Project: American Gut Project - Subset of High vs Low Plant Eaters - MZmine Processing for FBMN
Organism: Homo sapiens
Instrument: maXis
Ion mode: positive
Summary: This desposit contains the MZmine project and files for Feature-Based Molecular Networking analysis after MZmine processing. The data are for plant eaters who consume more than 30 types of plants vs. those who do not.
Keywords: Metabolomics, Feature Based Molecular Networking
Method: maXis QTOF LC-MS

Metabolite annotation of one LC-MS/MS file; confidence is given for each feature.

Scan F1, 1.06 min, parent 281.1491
136.076 : 100 (C8H10NO+ loss of C6H11NO3) / 91.054 : 19 (C7H7+ loss of C7H14N2O4) / 246.075 : 12 / 166.087 : 7 / 182.084 : 6 / 165.055 : 6 (C9H9O3+ loss of C5H12N2O) / 221.103 : 5 / 120.080 : 5 (C8H10N+ loss of C6H11NO4) / 199.032 : 5 / 175.088 : 5 / 152.098 : 5 / 264.124 : 5 (C14H18NO4+ loss of NH3) / 92.060 : 5 / 143.132 : 5 / 249.101 : 4 / 265.835 : 4 / 87.056 : 4 (C3H7N2O+ loss of C11H14O3) / 159.073 : 4 / 224.030 : 4 / 238.934 : 4 / 246.184 : 4 / 263.096 : 4 / 134.075 : 4 / 174.099 : 4 / 235.102 : 4 / 97.101 : 4 / 119.048 : 4 / 150.090 : 4 / 174.971 : 4 / 178.974 : 4 / 190.119 : 4 / 121.039 : 4 / 191.973 : 4 / 209.078 : 4 / 132.954 : 3 / 152.030 : 3
Annotation: Likely formula C14H20N2O4 ([M+H]+, ion C14H21N2O4+). Class: Carboxylic acids and derivatives. Estimated probability 0.98.
Candidates, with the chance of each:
- CCCC(N)C(=O)NC(Cc1ccc(O)cc1)C(=O)O as [M+H]+ (5%)
- CCCC(NC(=O)C(N)Cc1ccc(O)cc1)C(=O)O as [M+H]+ (in silico) (5%)
- CCC=CC(=O)NC(Cc1ccc(O)cc1)C(=O)O as [M+NH4]+ (4%)
- Tyrosyl-Valine, CC(C)C(NC(=O)C(N)Cc1ccc(O)cc1)C(=O)O as [M+H]+ (3%)
- Val-Tyr, CC(C)C(N)C(=O)NC(Cc1ccc(O)cc1)C(=O)O as [M+H]+ (3%)
- not listed (80%)

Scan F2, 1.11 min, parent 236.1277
190.122 : 100 (C12H16NO+ loss of CH2O2) / 236.127 : 58 (C13H18NO3+ (precursor)) / 119.073 : 24 (C8H9N+•) / 191.125 : 9 / 120.080 : 7 / 172.113 : 6 (C12H14N+ loss of CH2O2 + H2O) / 118.066 : 6 (C8H8N+ loss of C5H10O3) / 91.054 : 3 / 87.067 : 3 / 218.117 : 2 / 79.054 : 1 / 103.054 : 1 / 131.084 : 1 / 88.076 : 1
Annotation: Likely formula C13H17NO3 ([M+H]+, ion C13H18NO3+). Class: Carboxylic acids and derivatives. Estimated probability 0.98.
Candidates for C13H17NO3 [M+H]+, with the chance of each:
- CC(=O)C(C)NC(Cc1ccccc1)C(=O)O (in silico) (19%)
- not listed (81%)

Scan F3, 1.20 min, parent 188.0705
188.071 : 100 (C11H10NO2+ (precursor)) / 146.060 : 66 (C9H8NO+ loss of C2H2O) / 144.081 : 22 (C10H10N+ loss of CO2) / 118.065 : 20 (C8H8N+ loss of C3H2O2) / 143.073 : 20 (C10H9N+•) / 163.940 : 17 / 159.968 : 12 / 181.947 : 11 / 170.115 : 9 / 84.083 : 8 / 146.959 : 7 / 141.100 : 7 / 121.972 : 7 / 142.071 : 7 / 115.056 : 6 / 155.062 : 6 / 138.113 : 6 / 91.051 : 5 / 181.974 : 5 / 156.107 : 4 / 170.063 : 4 / 113.099 : 4 / 147.061 : 4 / 136.954 : 4 / 145.927 : 4 / 149.987 : 4 / 116.006 : 4 / 144.042 : 4 / 152.105 : 4 / 88.077 : 4 / 129.944 : 4 / 97.972 : 4 / 129.102 : 4 / 147.957 : 4 / 160.081 : 4 / 169.049 : 4
Annotation: The ion is C11H10NO2+. Estimated probability 1.00.

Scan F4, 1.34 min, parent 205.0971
188.070 : 100 (C11H10NO2+ loss of NH3) / 146.060 : 30 (C9H8NO+ loss of C2H5NO) / 118.065 : 15 (C8H8N+ loss of C3H5NO2) / 144.081 : 8 (C10H10N+ loss of CH3NO2) / 205.097 : 7 (C11H13N2O2+ (precursor)) / 189.075 : 7 / 132.081 : 7 (C9H10N+ loss of C2H3NO2) / 143.073 : 6 / 159.091 : 6 (C10H11N2+ loss of CH2O2) / 170.059 : 5 / 117.056 : 3 / 142.065 : 3 (C10H8N+ loss of CH5NO2) / 115.056 : 3 / 147.062 : 2 / 130.066 : 2 (C9H8N+ loss of C2H5NO2)
Annotation: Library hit: Tryptophan; C11H12N2O2; [M+H]+; c1[nH]c2ccccc2c1CC(N)C(=O)O. The spectrum does not separate it from O=C(O)CNCc1c[nH]c2ccccc12. (Organoheterocyclic compounds / Indoles and derivatives)

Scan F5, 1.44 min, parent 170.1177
170.118 : 100 (C9H16NO2+ (precursor)) / 126.090 : 12 (C7H12NO+ loss of C2H4O) / 152.108 : 11 (C9H14NO+ loss of H2O) / 100.076 : 7 (C5H10NO+ loss of C4H6O) / 82.068 : 5 / 124.112 : 2 (C8H14N+ loss of CH2O2) / 115.087 : 2 / 148.111 : 2 / 146.991 : 2 / 114.086 : 2 / 84.054 : 2 / 84.078 : 2 / 109.066 : 2 / 88.909 : 1 / 151.087 : 1 / 126.131 : 1 / 162.006 : 1 / 123.043 : 1 / 154.085 : 1 / 153.875 : 1
Annotation: The ion is C9H16NO2+. Estimated probability 0.94.
Candidates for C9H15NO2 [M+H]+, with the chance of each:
- O=CCC1CC2CCCCN2O1 (13%)
- CCC1C(=O)OC2(C)CCNC12 (4%)
- not listed (83%)

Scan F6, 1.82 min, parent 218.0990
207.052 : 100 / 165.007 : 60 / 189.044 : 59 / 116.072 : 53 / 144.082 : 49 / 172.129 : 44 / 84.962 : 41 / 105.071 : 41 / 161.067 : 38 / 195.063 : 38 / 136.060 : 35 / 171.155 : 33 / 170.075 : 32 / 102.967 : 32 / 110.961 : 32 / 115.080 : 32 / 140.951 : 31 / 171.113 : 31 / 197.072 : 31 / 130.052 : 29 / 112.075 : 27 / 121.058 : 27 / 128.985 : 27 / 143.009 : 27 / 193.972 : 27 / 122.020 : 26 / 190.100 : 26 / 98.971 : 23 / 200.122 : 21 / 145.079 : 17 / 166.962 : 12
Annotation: Unknown.

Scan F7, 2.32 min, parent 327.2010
89.060 : 100 (C4H9O2+) / 133.086 : 75 (C6H13O3+ loss of C8H18O5) / 177.112 : 32 (C8H17O4+ loss of C6H14O4) / 327.199 : 24 (C14H31O8+ (precursor)) / 116.071 : 8 / 283.173 : 8 / 90.064 : 7 / 154.085 : 6 / 197.130 : 5 / 185.165 : 5 / 87.044 : 5 (C4H7O2+) / 111.092 : 4 / 129.102 : 4 / 86.098 : 4 / 107.070 : 4 (C4H11O3+) / 131.072 : 4 / 239.150 : 4 / 138.112 : 3 / 265.128 : 3 / 134.088 : 3 / 126.088 : 3 / 137.107 : 3 / 102.055 : 3 / 167.079 : 3 / 136.077 : 3 / 139.122 : 3 / 103.038 : 2 / 114.088 : 2 / 251.094 : 2 / 122.096 : 2 / 186.125 : 2 / 124.074 : 2 / 147.117 : 2 / 213.154 : 2 / 262.106 : 2 / 280.149 : 2
Annotation: [M+H]+ of C14H30O8: heptaethylene glycol, OCCOCCOCCOCCOCCOCCOCCO, or an isomer much like it. Estimated probability 0.94.
Candidates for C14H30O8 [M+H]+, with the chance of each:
- heptaethylene glycol, OCCOCCOCCOCCOCCOCCOCCO (46%)
- not listed (54%)

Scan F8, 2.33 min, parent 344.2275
327.202 : 100 (C14H31O8+ loss of NH3) / 89.060 : 75 (C4H9O2+) / 133.086 : 63 (C6H13O3+) / 177.113 : 42 (C8H17O4+ loss of C6H17NO4) / 328.203 : 24 / 201.123 : 12 / 200.141 : 11 / 86.098 : 11 / 239.147 : 9 / 134.088 : 8 / 283.174 : 8 / 186.124 : 7 / 221.140 : 7 / 215.101 : 6 / 187.106 : 6 / 116.071 : 5 / 229.120 : 5 / 253.155 : 5 / 178.114 : 4 / 344.230 : 4 (C14H34NO8+ (precursor)) / 90.064 : 4 / 156.101 : 4 / 214.119 : 3 / 169.099 : 3 / 231.171 : 3 / 140.108 : 3 / 228.135 : 3 / 141.101 : 3 / 211.102 : 3 / 107.071 : 3 / 131.072 : 3 / 155.120 : 3 / 284.179 : 3 / 84.083 : 2 / 118.087 : 2 / 132.099 : 2
Annotation: [M+NH4]+ of C14H30O8: heptaethylene glycol, OCCOCCOCCOCCOCCOCCOCCO, or an isomer much like it. Estimated probability 0.94.
Candidates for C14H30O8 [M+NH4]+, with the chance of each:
- heptaethylene glycol, OCCOCCOCCOCCOCCOCCOCCO (47%)
- not listed (53%)

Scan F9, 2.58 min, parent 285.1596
285.160 : 100 (C17H21N2O2+ (precursor)) / 137.108 : 55 (C8H13N2+ loss of C9H8O2) / 103.055 : 43 (C8H7+ loss of C9H14N2O2) / 131.049 : 35 (C9H7O+ loss of C8H14N2O) / 107.049 : 28 (C7H7O+ loss of C10H14N2O) / 79.055 : 17 (C6H7+) / 149.059 : 11 (C9H9O2+ loss of C8H12N2) / 138.109 : 4 / 104.058 : 3 / 132.052 : 3 / 108.053 : 3 / 105.045 : 3 (C6H5N2+ loss of C11H16O2) / 93.070 : 3 (C7H9+ loss of C10H12N2O2) / 153.138 : 3 (C9H17N2+ loss of C8H4O2) / 80.058 : 2 / 121.066 : 2 / 105.070 : 1 / 150.060 : 1 / 77.038 : 1 / 95.049 : 1 / 84.082 : 1 / 123.094 : 1 / 216.139 : 1 / 151.124 : 1 / 89.060 : 1 / 189.049 : 1 / 140.029 : 1 / 211.142 : 1 / 146.059 : 1 / 147.044 : 1 / 111.092 : 1 / 139.112 : 1 / 122.091 : 1 / 242.137 : 1 / 106.048 : 1
Annotation: The ion is C17H21N2O2+. Estimated probability 0.99.

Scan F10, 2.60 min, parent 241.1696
105.070 : 100 (C8H9+ loss of C8H12N2) / 241.170 : 100 (C16H21N2+ (precursor)) / 79.055 : 4 / 103.053 : 3 / 137.107 : 3 / 106.073 : 3 / 105.046 : 2
Annotation: The ion is C16H21N2+. Estimated probability 0.97.

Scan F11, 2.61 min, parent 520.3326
133.086 : 100 (C6H13O3+) / 89.060 : 63 (C4H9O2+) / 503.307 : 53 (C22H47O12+ loss of NH3) / 177.112 : 46 (C8H17O4+) / 504.310 : 15 / 221.139 : 13 (C10H21O5+) / 520.333 : 12 (C22H50NO12+ (precursor)) / 87.044 : 10 (C4H7O2+) / 86.097 : 10 / 103.039 : 10 (C4H7O3+) / 459.276 : 7 / 178.112 : 6 / 134.088 : 6 / 265.162 : 5 / 309.189 : 5 / 175.098 : 5 / 116.072 : 4 / 131.075 : 4 / 90.062 : 3 / 415.264 : 3 / 201.123 : 3 / 222.147 : 3 / 239.144 : 3 / 219.125 : 3 / 371.229 : 3 / 353.215 : 3 / 287.136 : 3 / 518.333 : 3 / 402.215 : 3 / 162.094 : 3 / 120.080 : 3 / 518.287 : 3 / 327.207 : 3 / 271.126 : 2 / 157.090 : 2 / 107.075 : 2
Annotation: The ion is C22H50NO12+. Class: Organooxygen compounds. Estimated probability 1.00.

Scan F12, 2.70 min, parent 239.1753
239.175 : 100 (C13H23N2O2+ (precursor)) / 122.097 : 22 (C8H12N+ loss of C5H11NO2) / 123.092 : 14 (C7H11N2+ loss of C6H12O2) / 139.123 : 10 (C8H15N2+ loss of C5H8O2) / 138.115 : 7 / 137.107 : 5 (C8H13N2+ loss of C5H10O2) / 224.153 : 4 (C12H20N2O2+•) / 193.169 : 3 (C12H21N2+ loss of CH2O2) / 124.112 : 2 (C8H14N+ loss of C5H9NO2) / 211.144 : 2 (C11H19N2O2+ loss of C2H4) / 195.185 : 2 (C12H23N2+ loss of CO2) / 98.096 : 2 (C6H12N+ loss of C7H11NO2) / 140.106 : 2 (C8H14NO+ loss of C5H9NO) / 124.095 : 1 / 111.092 : 1 (C6H11N2+ loss of C7H12O2) / 125.107 : 1 (C7H13N2+ loss of C6H10O2) / 130.085 : 1 / 140.124 : 1 / 81.068 : 1 / 211.184 : 1 / 222.154 : 1 / 105.070 : 1 / 96.081 : 1 / 108.082 : 1
Annotation: Likely formula C13H22N2O2 ([M+H]+, ion C13H23N2O2+). Class: Carboxylic acids and derivatives. Estimated probability 0.90.

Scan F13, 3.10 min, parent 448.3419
430.331 : 100 (C27H44NO3+ loss of H2O) / 128.070 : 25 / 431.334 : 23 / 446.278 : 14 / 448.347 : 13 (C27H46NO4+ (precursor)) / 161.130 : 10 / 445.290 : 9 / 446.226 : 8 / 428.313 : 8 / 255.210 : 7 (C19H27+ loss of C8H19NO4) / 162.139 : 7 / 89.060 : 6 / 429.318 : 6 / 233.134 : 6 / 433.343 : 5 / 135.083 : 5 / 393.212 : 5 / 187.141 : 5 / 403.136 : 5 / 147.122 : 5 / 429.233 : 4 / 445.252 : 4 / 146.099 : 4 / 379.270 : 4 / 215.125 : 4 / 110.060 : 4 / 133.086 : 4 / 136.073 : 4 / 83.090 : 4 / 100.076 : 3 / 143.084 : 3 / 445.804 : 3 / 177.111 : 3 / 213.155 : 3 / 81.072 : 3 / 347.211 : 3
Annotation: The ion is C27H46NO4+. Class: Steroids and steroid derivatives. Estimated probability 0.95.

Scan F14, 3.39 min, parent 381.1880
381.188 : 100 (C18H30NaO7+ (precursor)) / 321.167 : 25 (C16H26NaO5+ loss of C2H4O2) / 121.102 : 22 (C9H13+) / 379.173 : 11 / 323.150 : 9 / 319.152 : 7 (C16H24NaO5+ loss of C2H6O2) / 322.165 : 6 / 237.148 : 6 (C14H21O3+ loss of C4H9NaO4) / 261.146 : 6 (C14H22NaO3+ loss of C4H8O4) / 161.133 : 5 (C12H17+) / 93.069 : 5 (C7H9+) / 119.084 : 4 / 79.054 : 3 (C6H7+) / 105.069 : 3 / 91.056 : 3 / 95.089 : 3 / 263.128 : 3 (C15H19O4+ loss of C3H11NaO3) / 320.157 : 3 / 347.302 : 2 / 144.096 : 2 / 139.110 : 2 (C7H16NaO+) / 81.071 : 2 / 162.137 : 2 / 239.162 : 2 (C12H24NaO3+ loss of C6H6O4) / 99.084 : 2 / 107.051 : 2 / 135.119 : 2 / 301.150 : 2 / 143.105 : 2 / 179.138 : 2 / 213.058 : 2 / 316.214 : 2 / 123.083 : 2 / 94.072 : 2 / 136.088 : 2 / 177.128 : 2 (C12H17O+)
Annotation: Likely formula C18H30O7 ([M+Na]+, ion C18H30NaO7+). Estimated probability 0.95.
Candidates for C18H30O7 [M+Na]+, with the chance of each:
- 2-[6-(2,4-diacetyloxybutyl)-3-methyloxan-2-yl]ethyl acetate, CC(=O)OCCC(CC1CCC(C)C(CCOC(C)=O)O1)OC(C)=O (15%)
- not listed (85%)

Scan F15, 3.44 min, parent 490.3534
490.352 : 100 (C29H48NO5+ (precursor)) / 430.331 : 61 (C27H44NO3+ loss of C2H4O2) / 161.132 : 24 (C12H17+) / 273.222 : 23 (C19H29O+) / 255.211 : 16 (C19H27+) / 412.322 : 15 (C27H42NO2+ loss of C2H6O3) / 472.343 : 15 (C29H46NO4+ loss of H2O) / 431.331 : 11 / 121.067 : 9 / 383.296 : 9 (C26H39O2+ loss of C3H9NO3) / 119.086 : 7 (C9H11+) / 100.074 : 6 / 133.101 : 5 (C10H13+) / 120.082 : 5 (C8H10N+) / 145.101 : 5 (C11H13+) / 413.321 : 5 / 178.123 : 4 (C11H16NO+) / 162.138 : 4 / 136.111 : 4 (C9H14N+) / 165.092 : 4 (C10H13O2+) / 473.343 : 4 / 256.215 : 4 / 487.274 : 4 / 159.111 : 3 / 384.299 : 3 / 147.081 : 3 (C10H11O+) / 173.131 : 3 / 215.179 : 3 (C16H23+) / 487.321 : 3 / 147.117 : 3 (C11H15+) / 135.114 : 3 / 81.033 : 3 (C5H5O+) / 213.165 : 3 (C16H21+) / 164.105 : 3 / 117.071 : 3 / 175.147 : 3
Annotation: The ion is C29H48NO5+. Class: Steroids and steroid derivatives. Estimated probability 1.00.

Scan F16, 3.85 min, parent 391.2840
149.132 : 100 (C11H17+) / 355.265 : 69 (C24H35O2+ loss of 2 H2O) / 309.259 : 43 (C23H33+ loss of CH6O4) / 145.101 : 39 (C11H13+) / 373.275 : 31 (C24H37O3+ loss of H2O) / 107.086 : 29 (C8H11+) / 93.070 : 26 (C7H9+) / 371.259 : 22 / 121.102 : 21 / 356.269 : 16 / 337.253 : 15 (C24H33O+ loss of 3 H2O) / 325.252 : 15 (C23H33O+ loss of CH6O3) / 150.136 : 13 / 147.115 : 13 / 131.086 : 12 (C10H11+) / 374.272 : 12 / 119.085 : 12 (C9H11+) / 310.259 : 11 / 391.284 : 10 (C24H39O4+ (precursor)) / 215.179 : 10 (C16H23+ loss of C8H16O4) / 211.149 : 10 (C16H19+ loss of C8H20O4) / 372.262 : 10 / 209.150 : 10 / 157.100 : 10 / 133.102 : 9 / 353.246 : 9 / 143.087 : 8 / 197.138 : 8 / 338.257 : 8 / 109.102 : 8 / 227.143 : 8 / 327.269 : 8 (C23H35O+ loss of CH2O2 + H2O) / 79.056 : 7 / 225.164 : 7 / 201.166 : 7 / 199.147 : 7
Annotation: The ion is C24H39O4+. Class: Steroids and steroid derivatives. Estimated probability 1.00.

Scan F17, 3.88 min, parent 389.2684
149.132 : 100 (C11H17+) / 325.253 : 58 (C23H33O+ loss of CH2O2 + H2O) / 371.258 : 51 (C24H35O3+ loss of H2O) / 353.246 : 22 / 107.085 : 20 (C8H11+) / 93.070 : 18 (C7H9+) / 147.118 : 17 (C11H15+) / 145.102 : 16 (C11H13+) / 372.267 : 15 (C24H36O3+•) / 387.272 : 13 / 326.255 : 13 / 79.055 : 12 (C6H7+) / 157.101 : 11 (C12H13+) / 121.102 : 11 (C9H13+) / 197.134 : 9 / 213.162 : 9 / 150.135 : 9 / 133.101 : 9 (C10H13+) / 81.070 : 7 (C6H9+) / 119.083 : 7 / 199.147 : 7 (C15H19+ loss of C9H18O4) / 131.085 : 7 / 185.132 : 7 (C14H17+) / 307.241 : 6 / 229.160 : 6 / 189.163 : 5 (C14H21+) / 105.070 : 5 (C8H9+) / 167.145 : 5 / 211.149 : 5 (C16H19+ loss of C8H18O4) / 329.195 : 5 / 169.100 : 5 / 165.129 : 5 / 373.266 : 5 / 159.117 : 5 (C12H15+) / 91.055 : 5 (C7H7+) / 335.238 : 5 (C24H31O+ loss of 3 H2O)
Annotation: The ion is C24H37O4+. Class: Steroids and steroid derivatives. Estimated probability 1.00.

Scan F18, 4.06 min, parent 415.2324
175.148 : 100 (C13H19+) / 415.231 : 48 (C21H35O8+ (precursor)) / 119.085 : 19 (C9H11+) / 176.151 : 14 / 133.101 : 13 (C10H13+) / 105.071 : 7 (C8H9+) / 147.119 : 6 / 193.158 : 4 (C13H21O+) / 93.069 : 4 / 81.071 : 3 / 107.086 : 3 / 91.055 : 3 / 79.055 : 3 / 121.103 : 2 / 233.190 : 2 / 413.254 : 2 / 120.087 : 2 / 95.087 : 2 / 131.085 : 1 / 235.163 : 1 / 293.213 : 1 / 111.082 : 1 / 253.179 : 1 / 83.087 : 1 / 189.163 : 1 / 146.109 : 1 / 413.305 : 1 / 109.101 : 1 / 145.098 : 1
Annotation: Likely formula C21H34O8 ([M+H]+, ion C21H35O8+). Estimated probability 0.90.
Candidates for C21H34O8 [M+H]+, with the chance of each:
- CC(=O)OC(C)C=CC1=C(C)CC(OC2OC(CO)C(O)C(O)C2O)CC1(C)C (in silico) (11%)
- not listed (89%)
